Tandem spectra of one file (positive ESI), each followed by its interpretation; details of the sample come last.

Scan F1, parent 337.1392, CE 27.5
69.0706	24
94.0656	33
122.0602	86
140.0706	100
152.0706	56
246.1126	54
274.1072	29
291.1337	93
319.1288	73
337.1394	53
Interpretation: C16H21N2O6+; most likely C16H20N2O6 as [M+H]+. No structure assigned. Class: Carboxylic acids and derivatives.
Fragment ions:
- 69.0706 = C5H9+
- 94.0656 = C6H8N+
- 122.0602 = C7H8NO+
- 140.0706 = C7H10NO2+
- 152.0706 = C8H10NO2+
- 246.1126 = C14H16NO3+ (C2H5NO3 lost)
- 274.1072 = C15H16NO4+ (CH5NO2 lost)
- 291.1337 = C15H19N2O4+ (CH2O2 lost)
- 319.1288 = C16H19N2O5+ (H2O lost)
- 337.1394 = C16H21N2O6+ precursor

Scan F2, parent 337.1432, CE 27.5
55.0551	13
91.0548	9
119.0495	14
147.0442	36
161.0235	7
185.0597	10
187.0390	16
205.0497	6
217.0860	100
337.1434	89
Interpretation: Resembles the [M+H]+ spectrum of Isobavachromene (CC1(C)C=Cc2c(ccc(C(=O)C=Cc3ccc(O)cc3)c2O)O1, m/z 323.1278); the precursor differs by +CH2. (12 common, 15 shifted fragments) So [M+H]+ of C21H20O4. The formula is firmer than the structure.
Fragment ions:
- 55.0551 = C4H7+
- 91.0548 = C7H7+
- 119.0495 = C8H7O+
- 147.0442 = C9H7O2+
- 161.0235 = C9H5O3+
- 185.0597 = C12H9O2+
- 217.0860 = C13H13O3+
- 337.1434 = C21H21O4+ precursor

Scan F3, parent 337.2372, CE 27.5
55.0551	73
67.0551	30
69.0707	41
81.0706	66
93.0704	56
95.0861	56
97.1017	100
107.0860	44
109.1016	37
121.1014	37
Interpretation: Ion formula C20H33O4+; adduct and structure open.
Fragment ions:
- 55.0551 = C4H7+
- 67.0551 = C5H7+
- 69.0707 = C5H9+
- 81.0706 = C6H9+
- 93.0704 = C7H9+
- 95.0861 = C7H11+
- 97.1017 = C7H13+
- 107.0860 = C8H11+
- 109.1016 = C8H13+
- 121.1014 = C9H13+

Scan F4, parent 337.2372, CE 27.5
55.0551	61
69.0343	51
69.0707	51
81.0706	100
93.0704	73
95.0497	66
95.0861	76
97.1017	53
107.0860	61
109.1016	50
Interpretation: Ion formula C20H33O4+; adduct and structure open.
Fragment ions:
- 55.0551 = C4H7+
- 69.0343 = C4H5O+
- 69.0707 = C5H9+
- 81.0706 = C6H9+
- 93.0704 = C7H9+
- 95.0497 = C6H7O+
- 95.0861 = C7H11+
- 97.1017 = C7H13+
- 107.0860 = C8H11+
- 109.1016 = C8H13+

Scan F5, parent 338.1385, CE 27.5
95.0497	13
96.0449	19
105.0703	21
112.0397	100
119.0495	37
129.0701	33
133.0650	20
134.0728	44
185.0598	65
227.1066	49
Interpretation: Ion formula C20H20NO4+; adduct and structure open. Class: Benzene and substituted derivatives.
Fragment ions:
- 95.0497 = C6H7O+
- 96.0449 = C5H6NO+
- 105.0703 = C8H9+
- 112.0397 = C5H6NO2+
- 119.0495 = C8H7O+
- 129.0701 = C10H9+
- 133.0650 = C9H9O+
- 134.0728 = C9H10O+•
- 185.0598 = C12H9O2+
- 227.1066 = C15H15O2+

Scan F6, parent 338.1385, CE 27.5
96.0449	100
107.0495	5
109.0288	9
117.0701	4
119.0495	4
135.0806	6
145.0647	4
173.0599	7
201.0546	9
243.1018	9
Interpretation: Ion formula C20H20NO4+; adduct and structure open. Class: Benzene and substituted derivatives.
Fragment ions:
- 96.0449 = C5H6NO+
- 107.0495 = C7H7O+
- 109.0288 = C6H5O2+
- 135.0806 = C9H11O+
- 173.0599 = C11H9O2+
- 201.0546 = C12H9O3+
- 243.1018 = C15H15O3+ (C5H5NO lost)

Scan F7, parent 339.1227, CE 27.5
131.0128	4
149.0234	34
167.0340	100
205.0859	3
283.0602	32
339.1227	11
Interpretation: Ion formula C20H19O5+; adduct and structure open.
Fragment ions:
- 149.0234 = C8H5O3+
- 167.0340 = C8H7O4+
- 283.0602 = C16H11O5+ (C4H8 lost)
- 339.1227 = C20H19O5+ precursor

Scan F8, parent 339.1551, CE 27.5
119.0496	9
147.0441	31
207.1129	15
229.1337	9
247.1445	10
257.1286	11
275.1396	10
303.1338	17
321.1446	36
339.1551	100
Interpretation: Ion formula C16H23N2O6+; adduct and structure open.
Fragment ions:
- 119.0496 = C8H7O+
- 147.0441 = C9H7O2+
- 207.1129 = C11H15N2O2+
- 229.1337 = C14H17N2O+
- 247.1445 = C14H19N2O2+ (C2H4O4 lost)
- 257.1286 = C15H17N2O2+ (CH6O4 lost)
- 275.1396 = C15H19N2O3+ (CH2O2 + H2O lost)
- 303.1338 = C16H19N2O4+ (2 H2O lost)
- 321.1446 = C16H21N2O5+ (H2O lost)
- 339.1551 = C16H23N2O6+ precursor

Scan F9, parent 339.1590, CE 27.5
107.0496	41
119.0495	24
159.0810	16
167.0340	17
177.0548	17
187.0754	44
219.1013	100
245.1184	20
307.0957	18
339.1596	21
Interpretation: Ion formula C21H23O4+; adduct and structure open.
Fragment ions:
- 107.0496 = C7H7O+
- 119.0495 = C8H7O+
- 159.0810 = C11H11O+
- 167.0340 = C8H7O4+
- 177.0548 = C10H9O3+
- 187.0754 = C12H11O2+
- 219.1013 = C13H15O3+
- 245.1184 = C15H17O3+ (C6H6O lost)
- 339.1596 = C21H23O4+ precursor

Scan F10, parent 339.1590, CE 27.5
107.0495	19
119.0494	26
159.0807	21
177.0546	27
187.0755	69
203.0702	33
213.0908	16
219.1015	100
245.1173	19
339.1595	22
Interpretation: Ion formula C21H23O4+; adduct and structure open.
Fragment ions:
- 107.0495 = C7H7O+
- 119.0494 = C8H7O+
- 159.0807 = C11H11O+
- 177.0546 = C10H9O3+
- 187.0755 = C12H11O2+
- 203.0702 = C12H11O3+
- 213.0908 = C14H13O2+
- 219.1015 = C13H15O3+
- 245.1173 = C15H17O3+ (C6H6O lost)
- 339.1595 = C21H23O4+ precursor

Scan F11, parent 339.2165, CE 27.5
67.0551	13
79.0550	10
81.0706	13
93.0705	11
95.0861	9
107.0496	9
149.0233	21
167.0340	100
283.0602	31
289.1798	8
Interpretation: C19H31O5+; most likely C19H30O5 as [M+H]+. No structure assigned.
Fragment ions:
- 67.0551 = C5H7+
- 79.0550 = C6H7+
- 81.0706 = C6H9+
- 93.0705 = C7H9+
- 95.0861 = C7H11+
- 107.0496 = C7H7O+
- 149.0233 = C8H5O3+
- 167.0340 = C8H7O4+
- 289.1798 = C18H25O3+ (CH6O2 lost)

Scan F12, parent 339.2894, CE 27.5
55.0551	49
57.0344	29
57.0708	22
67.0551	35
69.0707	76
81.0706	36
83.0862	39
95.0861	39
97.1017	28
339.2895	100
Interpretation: C21H39O3+; most likely C21H40O4 as [M+H-H2O]+. No structure assigned. Class: Glycerolipids.
Fragment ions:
- 55.0551 = C4H7+
- 57.0344 = C3H5O+
- 57.0708 = C4H9+
- 67.0551 = C5H7+
- 69.0707 = C5H9+
- 81.0706 = C6H9+
- 83.0862 = C6H11+
- 95.0861 = C7H11+
- 97.1017 = C7H13+
- 339.2895 = C21H39O3+ precursor

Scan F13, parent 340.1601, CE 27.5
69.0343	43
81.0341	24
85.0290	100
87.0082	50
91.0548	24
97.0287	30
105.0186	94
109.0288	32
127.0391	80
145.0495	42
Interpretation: C13H26NO9+; most likely C13H22O9 as [M+NH4]+. No structure assigned.
Fragment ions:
- 69.0343 = C4H5O+
- 81.0341 = C5H5O+
- 85.0290 = C4H5O2+
- 87.0082 = C3H3O3+
- 91.0548 = C7H7+
- 97.0287 = C5H5O2+
- 105.0186 = C3H5O4+
- 109.0288 = C6H5O2+
- 127.0391 = C6H7O3+
- 145.0495 = C6H9O4+
Chance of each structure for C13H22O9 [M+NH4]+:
- CCCCOC1OC(COC(=O)CC(=O)O)C(O)C(O)C1O (in silico) (0.11)
- CC(C)COC1OC(COC(=O)CC(=O)O)C(O)C(O)C1O (in silico) (0.03)
- other (0.86)

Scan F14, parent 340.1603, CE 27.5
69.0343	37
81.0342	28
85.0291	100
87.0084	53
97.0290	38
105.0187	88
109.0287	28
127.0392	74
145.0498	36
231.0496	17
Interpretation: C13H26NO9+; most likely C13H22O9 as [M+NH4]+. No structure assigned.
Fragment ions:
- 69.0343 = C4H5O+
- 81.0342 = C5H5O+
- 85.0291 = C4H5O2+
- 87.0084 = C3H3O3+
- 97.0290 = C5H5O2+
- 105.0187 = C3H5O4+
- 109.0287 = C6H5O2+
- 127.0392 = C6H7O3+
- 145.0498 = C6H9O4+
Chance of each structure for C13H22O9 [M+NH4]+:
- CCCCOC1OC(COC(=O)CC(=O)O)C(O)C(O)C1O (in silico) (0.11)
- CC(C)COC1OC(COC(=O)CC(=O)O)C(O)C(O)C1O (in silico) (0.03)
- other (0.86)

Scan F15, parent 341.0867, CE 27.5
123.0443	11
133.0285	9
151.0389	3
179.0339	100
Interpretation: Level 2: Esculin | C15H16O9 | [M+H]+ | O=c1ccc2cc(OC3OC(CO)C(O)C(O)C3O)c(O)cc2o1 Could also be Cichoriin (O=c1ccc2cc(O)c(OC3OC(CO)C(O)C(O)C3O)cc2o1). Compound class: Coumarins and derivatives.
Fragment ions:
- 123.0443 = C7H7O2+
- 133.0285 = C8H5O2+
- 151.0389 = C8H7O3+
- 179.0339 = C9H7O4+

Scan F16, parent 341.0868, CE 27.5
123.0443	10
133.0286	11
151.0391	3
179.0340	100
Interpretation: Putatively Esculin (C15H16O9, [M+H]+): O=c1ccc2cc(OC3OC(CO)C(O)C(O)C3O)c(O)cc2o1 Ambiguous: Cichoriin (O=c1ccc2cc(O)c(OC3OC(CO)C(O)C(O)C3O)cc2o1) fits too. Compound class: Phenylpropanoids and polyketides > Coumarins and derivatives.
Fragment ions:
- 123.0443 = C7H7O2+
- 133.0286 = C8H5O2+
- 151.0391 = C8H7O3+
- 179.0340 = C9H7O4+

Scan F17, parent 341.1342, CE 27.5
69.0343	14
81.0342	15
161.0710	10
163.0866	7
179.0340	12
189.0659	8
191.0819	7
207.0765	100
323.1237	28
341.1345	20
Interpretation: C15H21N2O7+; most likely C15H20N2O7 as [M+H]+. No structure assigned.
Fragment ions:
- 69.0343 = C4H5O+
- 81.0342 = C5H5O+
- 161.0710 = C9H9N2O+
- 163.0866 = C9H11N2O+
- 179.0340 = C9H7O4+
- 189.0659 = C10H9N2O2+
- 191.0819 = C10H11N2O2+
- 207.0765 = C10H11N2O3+
- 323.1237 = C15H19N2O6+ (H2O lost)
- 341.1345 = C15H21N2O7+ precursor

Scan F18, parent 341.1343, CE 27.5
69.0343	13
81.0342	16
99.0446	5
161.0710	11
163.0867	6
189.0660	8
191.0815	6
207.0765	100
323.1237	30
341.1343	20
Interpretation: C15H21N2O7+; most likely C15H20N2O7 as [M+H]+. No structure assigned.
Fragment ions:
- 69.0343 = C4H5O+
- 81.0342 = C5H5O+
- 99.0446 = C5H7O2+
- 161.0710 = C9H9N2O+
- 163.0867 = C9H11N2O+
- 189.0660 = C10H9N2O2+
- 191.0815 = C10H11N2O2+
- 207.0765 = C10H11N2O3+
- 323.1237 = C15H19N2O6+ (H2O lost)
- 341.1343 = C15H21N2O7+ precursor

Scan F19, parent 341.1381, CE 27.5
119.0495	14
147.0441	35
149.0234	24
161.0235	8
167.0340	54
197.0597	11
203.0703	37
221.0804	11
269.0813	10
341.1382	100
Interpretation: C20H21O5+; most likely C20H20O5 as [M+H]+. No structure assigned.
Fragment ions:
- 119.0495 = C8H7O+
- 147.0441 = C9H7O2+
- 149.0234 = C8H5O3+
- 161.0235 = C9H5O3+
- 167.0340 = C8H7O4+
- 197.0597 = C13H9O2+
- 203.0703 = C12H11O3+
- 221.0804 = C12H13O4+
- 269.0813 = C16H13O4+ (C4H8O lost)
- 341.1382 = C20H21O5+ precursor

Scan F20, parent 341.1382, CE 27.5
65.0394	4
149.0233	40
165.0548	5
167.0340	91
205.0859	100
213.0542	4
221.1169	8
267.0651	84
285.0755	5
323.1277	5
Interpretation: Ion formula C20H21O5+; adduct and structure open.
Fragment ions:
- 149.0233 = C8H5O3+
- 165.0548 = C9H9O3+
- 167.0340 = C8H7O4+
- 205.0859 = C12H13O3+
- 221.1169 = C13H17O3+
- 267.0651 = C16H11O4+ (C4H10O lost)
- 285.0755 = C16H13O5+ (C4H8 lost)
- 323.1277 = C20H19O4+ (H2O lost)

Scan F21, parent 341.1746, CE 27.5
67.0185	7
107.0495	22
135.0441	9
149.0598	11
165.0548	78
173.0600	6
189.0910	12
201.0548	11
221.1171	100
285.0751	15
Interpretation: C21H25O4+; most likely C21H24O4 as [M+H]+. No structure assigned.
Fragment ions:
- 67.0185 = C4H3O+
- 107.0495 = C7H7O+
- 135.0441 = C8H7O2+
- 149.0598 = C9H9O2+
- 165.0548 = C9H9O3+
- 173.0600 = C11H9O2+
- 189.0910 = C12H13O2+
- 201.0548 = C12H9O3+
- 221.1171 = C13H17O3+
Chance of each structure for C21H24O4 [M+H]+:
- COc1cc(O)c2c(c1CC=C(C)C)OC(c1ccc(O)cc1)CC2 (in silico) (0.11)
- other (0.89)

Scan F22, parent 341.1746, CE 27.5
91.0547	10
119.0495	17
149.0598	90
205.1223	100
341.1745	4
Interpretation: Ion formula C21H25O4+; adduct and structure open.
Fragment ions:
- 91.0547 = C7H7+
- 119.0495 = C8H7O+
- 149.0598 = C9H9O2+
- 205.1223 = C13H17O2+
- 341.1745 = C21H25O4+ precursor

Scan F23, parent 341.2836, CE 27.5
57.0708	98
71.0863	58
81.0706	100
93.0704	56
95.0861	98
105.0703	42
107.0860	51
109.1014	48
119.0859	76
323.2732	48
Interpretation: Ion formula C24H37O+; adduct and structure open.
Fragment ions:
- 57.0708 = C4H9+
- 71.0863 = C5H11+
- 81.0706 = C6H9+
- 93.0704 = C7H9+
- 95.0861 = C7H11+
- 105.0703 = C8H9+
- 107.0860 = C8H11+
- 109.1014 = C8H13+
- 119.0859 = C9H11+
- 323.2732 = C24H35+ (H2O lost)

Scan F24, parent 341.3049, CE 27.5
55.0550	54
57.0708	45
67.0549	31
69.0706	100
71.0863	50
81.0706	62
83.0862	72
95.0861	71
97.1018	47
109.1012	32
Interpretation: Ion formula C21H41O3+; adduct and structure open.
Fragment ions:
- 55.0550 = C4H7+
- 57.0708 = C4H9+
- 67.0549 = C5H7+
- 69.0706 = C5H9+
- 71.0863 = C5H11+
- 81.0706 = C6H9+
- 83.0862 = C6H11+
- 95.0861 = C7H11+
- 97.1018 = C7H13+
- 109.1012 = C8H13+

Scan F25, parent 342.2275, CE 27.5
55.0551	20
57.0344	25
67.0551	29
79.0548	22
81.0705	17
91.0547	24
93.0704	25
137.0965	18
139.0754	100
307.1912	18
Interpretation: C18H32NO5+; most likely C18H28O5 as [M+NH4]+. No structure assigned.
Fragment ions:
- 55.0551 = C4H7+
- 57.0344 = C3H5O+
- 67.0551 = C5H7+
- 79.0548 = C6H7+
- 81.0705 = C6H9+
- 91.0547 = C7H7+
- 93.0704 = C7H9+
- 137.0965 = C9H13O+
- 139.0754 = C8H11O2+
- 307.1912 = C18H27O4+ (H2O + NH3 lost)

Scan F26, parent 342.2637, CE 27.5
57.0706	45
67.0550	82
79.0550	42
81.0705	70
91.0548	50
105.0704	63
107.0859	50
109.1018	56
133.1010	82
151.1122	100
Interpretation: C19H36NO4+; most likely C19H32O4 as [M+NH4]+. No structure assigned.
Fragment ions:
- 57.0706 = C4H9+
- 67.0550 = C5H7+
- 79.0550 = C6H7+
- 81.0705 = C6H9+
- 91.0548 = C7H7+
- 105.0704 = C8H9+
- 107.0859 = C8H11+
- 109.1018 = C8H13+
- 133.1010 = C10H13+
- 151.1122 = C10H15O+

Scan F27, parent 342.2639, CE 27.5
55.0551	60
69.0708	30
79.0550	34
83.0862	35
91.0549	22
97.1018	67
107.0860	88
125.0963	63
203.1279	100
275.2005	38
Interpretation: C19H36NO4+; most likely C19H32O4 as [M+NH4]+. No structure assigned.
Fragment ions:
- 55.0551 = C4H7+
- 69.0708 = C5H9+
- 79.0550 = C6H7+
- 83.0862 = C6H11+
- 91.0549 = C7H7+
- 97.1018 = C7H13+
- 107.0860 = C8H11+
- 125.0963 = C8H13O+
- 203.1279 = C10H19O4+
- 275.2005 = C18H27O2+ (CH9NO2 lost)

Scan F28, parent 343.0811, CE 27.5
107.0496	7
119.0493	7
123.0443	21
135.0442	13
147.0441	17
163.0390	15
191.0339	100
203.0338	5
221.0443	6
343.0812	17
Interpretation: C18H15O7+; most likely C18H14O7 as [M+H]+. No structure assigned. Class: Flavonoids.
Fragment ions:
- 107.0496 = C7H7O+
- 119.0493 = C8H7O+
- 123.0443 = C7H7O2+
- 135.0442 = C8H7O2+
- 147.0441 = C9H7O2+
- 163.0390 = C9H7O3+
- 191.0339 = C10H7O4+
- 203.0338 = C11H7O4+
- 221.0443 = C11H9O5+
- 343.0812 = C18H15O7+ precursor
Chance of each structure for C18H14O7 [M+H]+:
- O=c1ccc2c(O)cc3c(c2o1)CC(O)C(c1ccc(O)c(O)c1)O3 (0.14)
- Phyllocoumarin, O=c1ccc2c3c(c(O)cc2o1)CC(O)C(c1ccc(O)c(O)c1)O3 (0.10)
- other (0.76)

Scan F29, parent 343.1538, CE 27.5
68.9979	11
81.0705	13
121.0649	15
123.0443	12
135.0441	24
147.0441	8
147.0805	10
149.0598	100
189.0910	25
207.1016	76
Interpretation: Ion formula C20H23O5+; adduct and structure open.
Fragment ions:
- 68.9979 = C3HO2+
- 81.0705 = C6H9+
- 121.0649 = C8H9O+
- 123.0443 = C7H7O2+
- 135.0441 = C8H7O2+
- 147.0441 = C9H7O2+
- 147.0805 = C10H11O+
- 149.0598 = C9H9O2+
- 189.0910 = C12H13O2+
- 207.1016 = C12H15O3+

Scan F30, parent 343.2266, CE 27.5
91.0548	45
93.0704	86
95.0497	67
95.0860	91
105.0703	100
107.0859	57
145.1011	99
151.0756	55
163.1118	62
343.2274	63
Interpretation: Ion formula C22H31O3+; adduct and structure open.
Fragment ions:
- 91.0548 = C7H7+
- 93.0704 = C7H9+
- 95.0497 = C6H7O+
- 95.0860 = C7H11+
- 105.0703 = C8H9+
- 107.0859 = C8H11+
- 145.1011 = C11H13+
- 151.0756 = C9H11O2+
- 163.1118 = C11H15O+
- 343.2274 = C22H31O3+ precursor

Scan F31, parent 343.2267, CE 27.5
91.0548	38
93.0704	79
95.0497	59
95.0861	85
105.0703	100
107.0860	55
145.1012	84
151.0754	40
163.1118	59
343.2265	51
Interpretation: Ion formula C22H31O3+; adduct and structure open.
Fragment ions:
- 91.0548 = C7H7+
- 93.0704 = C7H9+
- 95.0497 = C6H7O+
- 95.0861 = C7H11+
- 105.0703 = C8H9+
- 107.0860 = C8H11+
- 145.1012 = C11H13+
- 151.0754 = C9H11O2+
- 163.1118 = C11H15O+
- 343.2265 = C22H31O3+ precursor

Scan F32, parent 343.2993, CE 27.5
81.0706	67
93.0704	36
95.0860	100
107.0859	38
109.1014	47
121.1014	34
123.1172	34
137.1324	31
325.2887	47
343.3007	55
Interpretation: Ion formula C24H39O+; adduct and structure open. Class: Steroids and steroid derivatives.
Fragment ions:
- 81.0706 = C6H9+
- 93.0704 = C7H9+
- 95.0860 = C7H11+
- 107.0859 = C8H11+
- 109.1014 = C8H13+
- 121.1014 = C9H13+
- 123.1172 = C9H15+
- 137.1324 = C10H17+
- 325.2887 = C24H37+ (H2O lost)
- 343.3007 = C24H39O+ precursor

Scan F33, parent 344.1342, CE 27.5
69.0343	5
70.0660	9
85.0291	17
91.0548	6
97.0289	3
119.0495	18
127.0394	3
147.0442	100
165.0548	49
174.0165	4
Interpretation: Ion formula C15H22NO8+; adduct and structure open. Class: Organooxygen compounds.
Fragment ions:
- 69.0343 = C4H5O+
- 85.0291 = C4H5O2+
- 91.0548 = C7H7+
- 119.0495 = C8H7O+
- 147.0442 = C9H7O2+
- 165.0548 = C9H9O3+

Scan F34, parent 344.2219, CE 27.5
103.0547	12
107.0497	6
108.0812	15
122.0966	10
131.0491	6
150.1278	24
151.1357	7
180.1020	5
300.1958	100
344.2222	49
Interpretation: Ion formula C21H30NO3+; adduct and structure open.
Fragment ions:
- 103.0547 = C8H7+
- 107.0497 = C7H7O+
- 108.0812 = C7H10N+
- 122.0966 = C8H12N+
- 131.0491 = C9H7O+
- 150.1278 = C10H16N+
- 180.1020 = C10H14NO2+
- 300.1958 = C19H26NO2+ (C2H4O lost)
- 344.2222 = C21H30NO3+ precursor

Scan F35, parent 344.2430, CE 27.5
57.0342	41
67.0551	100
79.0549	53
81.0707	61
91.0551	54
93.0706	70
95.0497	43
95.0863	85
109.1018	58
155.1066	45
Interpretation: C18H34NO5+; most likely C18H30O5 as [M+NH4]+. No structure assigned.
Fragment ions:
- 57.0342 = C3H5O+
- 67.0551 = C5H7+
- 79.0549 = C6H7+
- 81.0707 = C6H9+
- 91.0551 = C7H7+
- 93.0706 = C7H9+
- 95.0497 = C6H7O+
- 95.0863 = C7H11+
- 109.1018 = C8H13+
- 155.1066 = C9H15O2+

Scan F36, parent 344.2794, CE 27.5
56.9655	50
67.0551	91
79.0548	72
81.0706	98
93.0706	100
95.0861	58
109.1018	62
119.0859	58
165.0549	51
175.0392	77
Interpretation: Ion formula C19H38NO4+; adduct and structure open.
Fragment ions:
- 67.0551 = C5H7+
- 79.0548 = C6H7+
- 81.0706 = C6H9+
- 93.0706 = C7H9+
- 95.0861 = C7H11+
- 109.1018 = C8H13+
- 119.0859 = C9H11+

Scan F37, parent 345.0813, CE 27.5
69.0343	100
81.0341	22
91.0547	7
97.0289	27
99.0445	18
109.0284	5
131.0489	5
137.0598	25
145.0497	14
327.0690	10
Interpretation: Ion formula C14H17O10+; adduct and structure open.
Fragment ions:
- 69.0343 = C4H5O+
- 81.0341 = C5H5O+
- 91.0547 = C7H7+
- 97.0289 = C5H5O2+
- 99.0445 = C5H7O2+
- 109.0284 = C6H5O2+
- 131.0489 = C9H7O+
- 137.0598 = C8H9O2+
- 145.0497 = C6H9O4+

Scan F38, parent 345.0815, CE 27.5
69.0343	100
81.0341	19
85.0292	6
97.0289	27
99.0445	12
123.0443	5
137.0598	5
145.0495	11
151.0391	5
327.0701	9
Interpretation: Ion formula C14H17O10+; adduct and structure open.
Fragment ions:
- 69.0343 = C4H5O+
- 81.0341 = C5H5O+
- 85.0292 = C4H5O2+
- 97.0289 = C5H5O2+
- 99.0445 = C5H7O2+
- 123.0443 = C7H7O2+
- 137.0598 = C8H9O2+
- 145.0495 = C6H9O4+
- 151.0391 = C8H7O3+

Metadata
Study organism: Artocarpus heterophyllus
Acquired on: Q Exactive
Study: Reference metabolome of Artocarpus heterophyllus, several tissues, redundant spectra removed
